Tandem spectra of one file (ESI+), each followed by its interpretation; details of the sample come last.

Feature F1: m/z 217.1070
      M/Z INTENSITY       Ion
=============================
 125.0598       100 C7H9O2+ (C3H8O3 lost)
 157.0861        83 C8H13O3+ (C2H4O2 lost)
 153.0547        73 C8H9O3+ (C2H8O2 lost)
 217.1072        40 C10H17O5+ (precursor)
 173.0810        35 C8H13O4+ (C2H4O lost)
 111.0441        32 C6H7O2+
 155.0703        29 C8H11O3+ (C2H6O2 lost)
 185.0809        28 C9H13O4+ (CH4O lost)
 143.0703        20 C7H11O3+ (C3H6O2 lost)
  97.0648        19  C6H9O+
Assignment: Likely formula C10H16O5 ([M+H]+, ion C10H17O5+). Eluted at 13.5 min.
Candidates for C10H16O5 [M+H]+, with the chance of each: dimethyl 4-oxooctanedioate, COC(=O)CCCC(=O)CCC(=O)OC (0.06); dimethyl 3-acetylhexanedioate, COC(=O)CCC(CC(=O)OC)C(C)=O (0.04); something else (0.90)

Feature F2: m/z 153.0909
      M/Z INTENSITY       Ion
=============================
 153.0911       100 C9H13O2+ (precursor)
 125.0962        84 C8H13O+ (CO lost)
 107.0856        79 C8H11+ (CH2O2 lost)
 125.0598        73 C7H9O2+ (C2H4 lost)
 111.0441        54 C6H7O2+ (C3H6 lost)
 135.0805        45 C9H11O+ (H2O lost)
  79.0543        38 C6H7+ (C3H6O2 lost)
  93.0700        34 C7H9+ (C2H4O2 lost)
  97.0649        24 C6H9O+ (C3H4O lost)
 111.0805        23 C7H11O+ (C2H2O lost)
Assignment: The ion is C9H13O2+. Eluted at 13.5 min.

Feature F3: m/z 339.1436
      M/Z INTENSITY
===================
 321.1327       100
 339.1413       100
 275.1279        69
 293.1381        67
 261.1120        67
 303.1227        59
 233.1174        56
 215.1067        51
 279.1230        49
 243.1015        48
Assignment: Unknown. Eluted at 13.5 min.

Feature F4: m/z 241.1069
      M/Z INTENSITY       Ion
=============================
 209.0810       100 C11H13O4+ (CH4O lost)
 181.0859        97 C10H13O3+ (C2H4O2 lost)
 195.1016        66 C11H15O3+ (CH2O2 lost)
 223.1328        53
 135.0804        51 C9H11O+
 163.0753        50 C10H11O2+ (C2H6O3 lost)
 167.0703        50 C9H11O3+ (C3H6O2 lost)
 205.1223        47
 223.0967        44 C12H15O4+ (H2O lost)
 121.0648        40  C8H9O+
Assignment: Likely formula C12H16O5 ([M+H]+, ion C12H17O5+). Eluted at 13.5 min.

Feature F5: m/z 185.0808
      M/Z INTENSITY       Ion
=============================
 125.0597       100 C7H9O2+ (C2H4O2 lost)
 167.1066        93
  71.0492        57  C4H7O+
 121.1012        50
 139.1117        48
  97.0648        31 C6H9O+ (C3H4O3 lost)
  79.0542        27   C6H7+
 111.0804        20 C7H11O+ (C2H2O3 lost)
 153.0546        19 C8H9O3+ (CH4O lost)
 149.0961        18
Assignment: The ion is C9H13O4+. Co-elutes with F1, which gives this ion as a fragment: possibly formed in the source. Eluted at 13.5 min.

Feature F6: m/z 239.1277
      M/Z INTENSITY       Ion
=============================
 193.1225       100 C12H17O2+ (CH2O2 lost)
 221.1174        78 C13H17O3+ (H2O lost)
 239.1276        71 C13H19O4+ (precursor)
 179.1067        38 C11H15O2+ (C2H4O2 lost)
 175.1118        35 C12H15O+ (CH2O2 + H2O lost)
 161.0961        29 C11H13O+ (C2H6O3 lost)
 179.0705        28 C10H11O3+ (C3H8O lost)
 203.1068        28 C13H15O2+ (2 H2O lost)
 109.0649        27  C7H9O+
 165.0911        23 C10H13O2+ (C3H6O2 lost)
Assignment: Likely formula C13H18O4 ([M+H]+, ion C13H19O4+). Eluted at 13.6 min.

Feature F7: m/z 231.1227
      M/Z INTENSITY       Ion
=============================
 153.0911       100 C9H13O2+ (C2H6O3 lost)
 181.0860        26 C10H13O3+ (CH6O2 lost)
 125.0962        21 C8H13O+
 199.0966        19 C10H15O4+ (CH4O lost)
  93.0700         8   C7H9+
 139.0754         8 C8H11O2+ (C3H8O3 lost)
 107.0856         8  C8H11+
 213.1125         7 C11H17O4+ (H2O lost)
 171.1016         6 C9H15O3+ (C2H4O2 lost)
 135.0805         5 C9H11O+ (C2H8O4 lost)
Assignment: Likely formula C11H18O5 ([M+H]+, ion C11H19O5+). Eluted at 13.6 min.

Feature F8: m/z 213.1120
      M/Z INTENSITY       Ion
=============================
 153.0910       100 C9H13O2+ (C2H4O2 lost)
 125.0961        35 C8H13O+ (C3H4O3 lost)
 181.0859        26 C10H13O3+ (CH4O lost)
 107.0855        24  C8H11+
 135.0804        22 C9H11O+ (C2H6O3 lost)
 139.0753        19 C8H11O2+ (C3H6O2 lost)
 195.1016        15 C11H15O3+ (H2O lost)
 213.1122        13 C11H17O4+ (precursor)
 167.1067        11 C10H15O2+ (CH2O2 lost)
  93.0700        10   C7H9+
Assignment: The ion is C11H17O4+. Eluted at 13.6 min.

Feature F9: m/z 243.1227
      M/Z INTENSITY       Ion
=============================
 183.1017       100 C10H15O3+ (C2H4O2 lost)
 165.0911        48 C10H13O2+ (C2H6O3 lost)
 193.0861        42 C11H13O3+ (CH6O2 lost)
 123.0805        23 C8H11O+
 225.1122        22 C12H17O4+ (H2O lost)
 151.0755        21 C9H11O2+ (C3H8O3 lost)
 211.0967        18 C11H15O4+ (CH4O lost)
 197.1174        17 C11H17O3+ (CH2O2 lost)
 169.0860        14 C9H13O3+ (C3H6O2 lost)
 137.0961        13 C9H13O+
Assignment: Likely formula C12H18O5 ([M+H]+, ion C12H19O5+). Eluted at 13.6 min.

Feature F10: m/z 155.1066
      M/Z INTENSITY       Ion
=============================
 109.1012       100 C8H13+ (CH2O2 lost)
  95.0855        53 C7H11+ (C2H4O2 lost)
  67.0543        33 C5H7+ (C4H8O2 lost)
 155.1066        29 C9H15O2+ (precursor)
  81.0699        29 C6H9+ (C3H6O2 lost)
 137.0961        24 C9H13O+ (H2O lost)
 127.1117        20 C8H15O+ (CO lost)
  95.0491        14 C6H7O+ (C3H8O lost)
 109.0648        11 C7H9O+ (C2H6O lost)
  57.0338        10 C3H5O+ (C6H10O lost)
Assignment: Likely formula C9H14O2 ([M+H]+, ion C9H15O2+). Eluted at 13.6 min.

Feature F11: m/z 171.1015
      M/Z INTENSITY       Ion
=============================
 111.0441       100 C6H7O2+ (C3H8O lost)
 153.0910        91 C9H13O2+ (H2O lost)
 125.0961        19 C8H13O+ (CH2O2 lost)
  93.0699        18 C7H9+ (C2H6O3 lost)
  57.0338        16  C3H5O+
  69.0700        13   C5H9+
 111.0804        12 C7H11O+ (C2H4O2 lost)
 107.0855         9 C8H11+ (CH2O2 + H2O lost)
  83.0855         8 C6H11+ (C3H4O3 lost)
 139.0754         6 C8H11O2+ (CH4O lost)
Assignment: Likely formula C9H14O3 ([M+H]+, ion C9H15O3+). Eluted at 13.6 min.
Candidates for C9H14O3 [M+H]+, with the chance of each: 4-hydroxybut-2-enyl 2-methylbut-2-enoate, CC=C(C)C(=O)OCC=CCO (0.08); 3-Hexenyl pyruvate, CCC=CCCOC(=O)C(C)=O (0.05); something else (0.87)

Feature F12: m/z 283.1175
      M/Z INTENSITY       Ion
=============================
 237.1123       100 C13H17O4+ (CH2O2 lost)
 205.0860        84 C12H13O3+ (C2H6O3 lost)
 283.1174        65 C14H19O6+ (precursor)
 177.0910        51 C11H13O2+
 223.0966        35 C12H15O4+ (C2H4O2 lost)
 251.0914        29 C13H15O5+ (CH4O lost)
 265.1075        26 C14H17O5+ (H2O lost)
 265.1432        19
 163.0754        19 C10H11O2+
 191.1067        17 C12H15O2+ (C2H4O4 lost)
Assignment: Likely formula C14H18O6 ([M+H]+, ion C14H19O6+). Eluted at 13.6 min.

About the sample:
Source given for the study: environmental samples
Preparation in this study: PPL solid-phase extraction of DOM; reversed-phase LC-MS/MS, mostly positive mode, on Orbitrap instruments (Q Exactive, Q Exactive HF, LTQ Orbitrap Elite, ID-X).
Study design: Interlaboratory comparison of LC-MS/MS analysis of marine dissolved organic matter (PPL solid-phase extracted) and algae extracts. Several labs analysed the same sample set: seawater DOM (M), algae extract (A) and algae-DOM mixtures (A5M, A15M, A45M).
This injection: material: marine dissolved organic matter, PPL extract; extract: PPL solid-phase extraction; method: laboratory 24
Data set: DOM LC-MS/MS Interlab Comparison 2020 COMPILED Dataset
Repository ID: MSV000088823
